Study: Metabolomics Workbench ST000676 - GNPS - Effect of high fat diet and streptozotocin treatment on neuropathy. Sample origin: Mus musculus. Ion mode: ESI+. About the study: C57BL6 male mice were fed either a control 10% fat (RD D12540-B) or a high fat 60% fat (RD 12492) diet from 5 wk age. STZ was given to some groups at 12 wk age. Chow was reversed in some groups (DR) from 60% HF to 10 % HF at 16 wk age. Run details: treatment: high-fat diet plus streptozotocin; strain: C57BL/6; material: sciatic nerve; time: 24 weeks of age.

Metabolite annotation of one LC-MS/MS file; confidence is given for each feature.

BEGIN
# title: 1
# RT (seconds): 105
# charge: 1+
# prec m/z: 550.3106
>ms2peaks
59.0623|6
111.0433|2
119.0850|29 <C9H11+>
124.9984|2
129.0525|1
133.0634|9
135.0814|3
184.0716|23
229.0039|3
235.1499|3
237.1618|19 <C12H26ClO2+>
279.1255|5 <C15H20ClN2O+>
281.1352|2
297.1217|2
297.1393|3
309.1304|13
399.2165|4 <C19H32ClN4O3+>
413.1934|9
435.1466|2
435.1732|4 <C16H28ClN6O6+>
491.2078|1
492.3439|2
504.2578|2
505.2419|2
507.2545|2
533.2848|100 <C23H42ClN6O6+ (NH3 lost)>
533.3412|2
548.5473|2
END
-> The ion is best explained as C23H45ClN7O6+.

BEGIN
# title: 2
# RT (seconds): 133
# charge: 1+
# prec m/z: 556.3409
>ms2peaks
89.0624|1
133.0837|4
177.1141|2
243.2010|2
301.1334|4
302.1396|2
324.3318|1
327.2066|2 <C18H32O3P+>
371.2266|19
379.3152|2
384.3221|3
415.3192|18 <C27H43O3+>
415.3506|2
439.1596|2
496.2356|3
496.2471|3
515.2000|2
538.3355|7
539.3147|4 <C29H48O7P+ (NH3 lost)>
539.3651|7
539.4114|2
539.4426|2
556.3394|100 <precursor>
END
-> Fragments are those of a lysophosphatidylethanolamine. Mass fits LPE 24:5, C29H50NO7P, as [M+H]+.

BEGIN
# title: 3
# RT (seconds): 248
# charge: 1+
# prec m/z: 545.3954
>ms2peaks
132.0482|2
149.0733|5 <C5H13N2OS+>
261.1239|2
267.2692|3
296.2974|2
338.3040|19 <C21H40NO2+>
415.3358|100 <C23H47N2O2S+>
527.3872|47 <C29H55N2O4S+ (H2O lost)>
545.3969|41 <precursor>
END
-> Likely formula C29H56N2O5S ([M+H]+, ion C29H57N2O5S+). Confidence 0.94.
Possible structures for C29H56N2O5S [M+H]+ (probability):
  CCCCCCCCCCCCCCCCCC(=O)SCCNC(=O)CCNC(=O)C(O)C(C)(C)CO (in silico): 0.17
  other: 0.83

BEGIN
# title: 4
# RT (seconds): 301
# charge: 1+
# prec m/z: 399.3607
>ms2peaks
88.1117|3
95.0836|3
111.0844|2
119.0880|2
135.1157|2 <C10H15+>
147.1115|1
159.1138|2
161.1351|3
173.1319|3 <C13H17+>
187.1487|4 <C14H19+>
199.0716|4
201.1635|4 <C15H21+>
205.1649|2
219.2050|2
227.1756|3
233.1880|2
233.2258|3 <C17H29+>
245.1867|3
255.2021|3
269.2259|2 <C20H29+>
284.2989|2
287.2914|2
317.1078|2
327.3053|2 <C24H39+ (C4H8O lost)>
338.9644|7
354.3781|10
381.3500|35 <C28H45+ (H2O lost)>
399.3598|100 <precursor>
END
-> Composition C28H47O+; not identified further. Confidence 0.97.
Possible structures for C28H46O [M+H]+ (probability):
  episterol, C=C(CCC(C)C1CCC2C3=CCC4CC(O)CCC4(C)C3CCC21C)C(C)C: 0.26
  fecosterol, C=C(CCC(C)C1CCC2C3=C(CCC21C)C1(C)CCC(O)CC1CC3)C(C)C: 0.14
  22-Dihydroergocalciferol, C=C1CCC(O)CC1=CC=C1CCCC2(C)C1CCC2C(C)CCC(C)C(C)C: 0.10
  C=C(CCC(C)C1CCC2C3=CCC4CCCC(O)C4(C)C3CCC21C)C(C)C: 0.04
  other: 0.46

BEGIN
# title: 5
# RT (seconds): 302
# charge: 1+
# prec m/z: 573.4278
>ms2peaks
102.0383|1
114.0423|1
149.0688|3
149.0832|2
261.1351|3
295.3045|5
366.3357|19 <C23H44NO2+>
384.3084|2
439.3521|1
443.3653|100
538.4616|2
555.4185|51 <C31H59N2O4S+ (H2O lost)>
END
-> Likely formula C31H60N2O5S ([M+H]+, ion C31H61N2O5S+). Confidence 0.95.
Possible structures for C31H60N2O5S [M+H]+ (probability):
  CCCCCCCCCCCCCCCCCCCC(=O)SCCNC(=O)CCNC(=O)C(O)C(C)(C)CO (in silico): 0.21
  other: 0.79

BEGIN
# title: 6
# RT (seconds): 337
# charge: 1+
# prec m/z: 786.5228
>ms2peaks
184.0729|1
219.1731|3
220.1777|2
352.2823|1
601.5183|100 <C39H69O4+>
645.4855|11 <C36H70O7P+>
728.5269|1
786.5247|79 <precursor>
END
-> PS 36:3, C42H76NO10P, [M+H]+; phosphatidylserine by its class-specific fragments. Sum composition; the individual chains are not resolved.

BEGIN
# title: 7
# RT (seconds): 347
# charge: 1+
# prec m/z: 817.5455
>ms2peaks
179.1061|5 <C11H15O2+>
184.0735|6
219.1741|27 <C15H23O+>
235.1654|1 <C10H23N2O4+>
470.2350|1
576.2605|1
592.5189|1 <C39H66N3O+>
619.5768|1
619.6027|1
627.5327|1
628.5409|6
632.3284|3 <C36H46N3O7+>
632.3578|1
632.5767|1
636.5928|2
637.5901|5
655.5955|2
688.3985|6 <C40H54N3O7+>
730.4445|1
730.5394|10
737.6192|2
744.4641|7
754.5637|1
759.5635|6
759.5936|2
799.6447|12
800.5151|2 <C48H70N3O7+ (NH3 lost)>
817.5469|100 <precursor>
END
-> Composition C48H73N4O7+; not identified further. Confidence 0.94.
Possible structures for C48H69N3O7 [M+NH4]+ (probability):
  CC(C)(C)c1cc(Cn2c(=O)n(Cc3cc(C(C)(C)C)c(O)c(C(C)(C)C)c3)c(=O)n(Cc3cc(C(C)(C)C)c(O)c(C(C)(C)CO)c3)c2=O)cc(C(C)(C)C)c1O (in silico): 0.08
  CC(C)(C)c1cc(Cn2c(=O)n(Cc3cc(C(C)(C)C)c(O)c(C(C)(C)C)c3)c(=O)n(Cc3cc(C(C)(C)C)c(O)c(C(C)(C)C)c3O)c2=O)cc(C(C)(C)C)c1O (in silico): 0.06
  other: 0.86

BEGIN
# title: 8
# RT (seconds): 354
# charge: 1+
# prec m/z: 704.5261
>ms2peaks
86.0972|3
124.9997|6 <C2H6O4P+>
166.0628|1
184.0726|100 <C5H15NO4P+>
185.0754|45
627.4944|1
686.5665|15
702.3293|9
END
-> Likely formula C38H74NO8P ([M+H]+, ion C38H75NO8P+). Class: Glycerophospholipids. Confidence 0.92.

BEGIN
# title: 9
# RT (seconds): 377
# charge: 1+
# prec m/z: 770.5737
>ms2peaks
184.0729|14 <C9H12O4+•>
311.2572|4 <C19H35O3+>
337.2728|5 <C21H37O3+>
339.2871|1 <C21H39O3+>
573.4846|9 <C37H65O4+>
579.5347|2 <C37H71O4+>
580.5326|3 <C36H70NO4+>
581.5364|13
591.4973|7 <C37H67O5+>
627.5347|5 <C41H71O4+>
711.4342|3
752.5932|1
753.5490|2 <C43H77O10+ (NH3 lost)>
768.0828|1
770.5667|100
END
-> Level 4: C43H80NO10+.

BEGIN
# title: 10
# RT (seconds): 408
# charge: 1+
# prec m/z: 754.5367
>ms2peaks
262.2525|4
263.2543|3
264.2657|1
269.2242|1
327.2875|11 <C20H39O3+>
364.2831|1
389.2948|1
556.5391|2
562.5541|1
573.5474|3
574.5449|8
590.5686|1
591.5560|2
592.5474|1
592.5682|3
611.5402|1
613.5157|96 <C40H69O4+>
736.6068|6
752.1273|1
754.5401|100 <precursor>
END
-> PE 37:4, C42H76NO8P, [M+H]+; phosphatidylethanolamine by its class-specific fragments.

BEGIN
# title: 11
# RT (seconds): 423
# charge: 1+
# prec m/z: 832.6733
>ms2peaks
184.0728|50 <C5H15NO4P+>
185.0755|5
603.5363|8
604.5371|24
627.5303|7
633.5726|8
647.5992|8
649.5168|87 <C36H74O7P+>
651.6427|5 <C46H83O+>
652.6359|5 <C45H82NO+>
745.5624|19
773.5070|100
774.6002|55 <C43H85NO8P+ (C4H10 lost)>
810.5956|11
814.6883|10
END
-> PC 39:0, C47H94NO8P, [M+H]+; phosphatidylcholine by its class-specific fragments.

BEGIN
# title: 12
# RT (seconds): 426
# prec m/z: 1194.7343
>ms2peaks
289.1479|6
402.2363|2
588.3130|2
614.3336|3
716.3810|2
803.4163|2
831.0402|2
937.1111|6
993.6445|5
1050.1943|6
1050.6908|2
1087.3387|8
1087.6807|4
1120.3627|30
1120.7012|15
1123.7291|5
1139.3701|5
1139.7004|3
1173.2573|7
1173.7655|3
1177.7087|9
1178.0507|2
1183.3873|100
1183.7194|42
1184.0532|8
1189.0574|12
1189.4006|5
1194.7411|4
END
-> Unknown.

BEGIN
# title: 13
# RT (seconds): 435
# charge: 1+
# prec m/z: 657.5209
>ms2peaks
132.0467|2
149.0741|4
265.2975|1
379.3943|1
450.4292|13 <C29H56NO2+>
450.4547|4
527.4605|100 <C31H63N2O2S+>
639.5175|46
657.5179|37 <precursor>
END
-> Likely formula C37H72N2O5S ([M+H]+, ion C37H73N2O5S+). Confidence 0.96.
Possible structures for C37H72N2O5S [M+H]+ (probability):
  CCCCCCCCCCCCCCCCCCCCCCCCCC(=O)SCCNC(=O)CCNC(=O)C(O)C(C)(C)CO (in silico): 0.12
  other: 0.88

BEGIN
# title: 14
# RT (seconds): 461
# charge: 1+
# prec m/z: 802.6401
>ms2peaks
184.0727|9 <C9H12O4+•>
264.2673|3 <C18H34N+>
265.2706|3
266.2782|1
282.2787|1
313.2730|4 <C19H37O3+>
339.2883|18 <C21H39O3+>
341.3044|18 <C21H41O3+>
367.3215|3 <C23H43O3+>
592.5909|1
602.5886|1
603.5905|3
604.5930|11 <C44H76+•>
605.5485|43 <C39H73O4+>
606.6041|1
620.5924|2
621.5959|4 <C44H77O+>
622.6077|25
623.5604|16 <C39H75O5+>
638.5970|1
639.6103|2 <C44H79O2+>
640.6194|38 <C40H82NO4+>
759.5321|2
783.6589|1
784.6566|38
785.6242|2
785.6650|1
802.6464|100 <precursor>
END
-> The ion is best explained as C45H88NO10+.

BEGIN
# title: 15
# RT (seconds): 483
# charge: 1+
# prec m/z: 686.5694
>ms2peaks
207.0353|3
209.0189|3
221.0812|4 <C12H13O4+>
222.0840|4
227.1831|3
267.0028|3
279.1612|3
293.2271|8 <C22H29+>
311.2384|13 <C22H31O+>
341.0194|12
341.3068|72 <C24H39N+•>
342.0179|10
343.0152|15
355.0687|6
356.0743|5
357.0689|9
385.2716|11 <C25H37O3+>
385.2930|3 <C22H41O5+>
391.2897|3
429.0848|10
430.0908|10
431.0847|27
491.0456|3
651.5345|34 <C43H71O4+ (H2O + NH3 lost)>
669.5124|4
669.5390|14
669.5803|5
686.5767|100 <precursor>
END
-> Formula only (level 4): ion C43H76NO5+; adduct uncertain.

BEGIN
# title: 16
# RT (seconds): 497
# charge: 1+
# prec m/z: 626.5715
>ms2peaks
253.2449|2
313.2719|1
325.2785|2
327.2892|18 <C20H39O3+>
339.2898|17 <C21H39O3+>
341.2969|5
591.5316|100 <C38H71O4+ (H2O + NH3 lost)>
609.4940|2
609.5284|3
609.5624|2
626.5771|20 <precursor>
END
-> Likely formula C38H72O5 ([M+NH4]+, ion C38H76NO5+). Confidence 0.99.

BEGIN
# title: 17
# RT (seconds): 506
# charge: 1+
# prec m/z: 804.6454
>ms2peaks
184.0730|100 <C5H15NO4P+>
185.0757|10
642.6303|3
661.6081|7 <C43H81O4+>
662.6158|9
663.6146|76
689.6337|3
END
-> Level 3: PC 37:0 | C45H90NO8P | [M+H]+. Only the total of carbons and double bonds is known.

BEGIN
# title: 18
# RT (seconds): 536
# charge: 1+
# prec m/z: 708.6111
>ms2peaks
265.2519|4
407.3144|1
409.3306|100 <C25H45O4+>
411.3451|9 <C25H47O4+>
435.3457|11 <C27H47O4+>
437.3613|1
575.5015|12 <C37H67O4+>
603.5341|65 <C39H71O4+>
691.5839|4
708.6121|95 <precursor>
END
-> Likely formula C43H78O6 ([M+NH4]+, ion C43H82NO6+). Class: Glycerolipids. Confidence 0.99.

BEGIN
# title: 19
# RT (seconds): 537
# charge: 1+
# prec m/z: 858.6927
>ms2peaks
124.9996|1 <C2H6O4P+>
184.0725|13 <C5H15NO4P+>
594.4470|1 <C31H65NO7P+>
717.6629|1
855.9522|3
858.6909|100 <precursor>
END
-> [M+H]+ of PC 41:1, C49H96NO8P (rule-based lipid annotation).

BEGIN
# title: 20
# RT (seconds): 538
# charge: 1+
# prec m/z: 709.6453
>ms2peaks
265.2517|3
266.2513|2
407.3121|8
408.3172|9
409.3305|69 <C25H45O4+>
410.3336|95
411.3468|9 <C25H47O4+>
412.3497|11
435.3488|5
436.3502|7
575.5057|3
576.5065|11
603.5339|11
604.5385|100 <C39H72O4+•>
692.5903|5
END
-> Composition C43H85N2O5+; not identified further. This ion alone may not settle the call. Confidence 0.93.

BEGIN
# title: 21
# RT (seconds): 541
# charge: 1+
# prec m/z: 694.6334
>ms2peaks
59.0631|2
311.2547|3
337.2709|8
337.2852|2
339.2920|18 <C24H37N+•>
341.3057|3
393.3376|2
395.3501|23 <C25H47O3+>
397.3658|10 <C25H49O3+>
421.3538|1
423.3769|3
423.3922|1
575.5079|1
579.5296|35
659.5969|100 <C43H79O4+ (H2O + NH3 lost)>
676.6547|3
677.5847|3
677.6286|5
694.6332|60 <precursor>
END
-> Fragments are those of a diacylglycerol. Mass fits DG 40:2, C43H80O5, as [M+NH4]+.

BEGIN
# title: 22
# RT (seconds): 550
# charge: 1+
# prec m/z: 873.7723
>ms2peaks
124.9997|8 <C2H6O4P+>
184.0724|100 <C5H15NO4P+>
185.0749|37
609.4671|6
870.9257|31
871.7937|4
END
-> Level 3: SM 46:0;O2 | C51H105N2O6P | [M+H]+.
